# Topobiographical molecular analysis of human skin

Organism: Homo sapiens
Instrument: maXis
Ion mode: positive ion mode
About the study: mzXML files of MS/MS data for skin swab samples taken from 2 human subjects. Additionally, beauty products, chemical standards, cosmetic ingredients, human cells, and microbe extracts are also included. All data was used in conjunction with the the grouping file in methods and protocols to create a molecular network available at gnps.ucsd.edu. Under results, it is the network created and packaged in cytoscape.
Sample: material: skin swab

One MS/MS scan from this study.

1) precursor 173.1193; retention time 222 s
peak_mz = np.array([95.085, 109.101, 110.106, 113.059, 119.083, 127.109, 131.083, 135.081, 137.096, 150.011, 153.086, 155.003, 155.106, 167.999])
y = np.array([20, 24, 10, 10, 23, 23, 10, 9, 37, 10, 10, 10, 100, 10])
C9H17O3+; most likely C9H16O3 as [M+H]+. No structure assigned. Confidence 0.90.
Possible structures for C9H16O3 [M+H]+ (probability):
  FA 9:1+1O, O=CCCCCCCCC(=O)O, p=10%
  not listed, p=90%
Fragment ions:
  m/z 95.085 C7H11+ (C2H6O3 lost)
  m/z 109.101 C8H13+ (CH2O2 + H2O lost)
  m/z 113.059 C6H9O2+ (C3H8O lost)
  m/z 119.083 C9H11+ (3 H2O lost)
  m/z 137.096 C9H13O+ (2 H2O lost)
  m/z 155.106 C9H15O2+ (H2O lost)
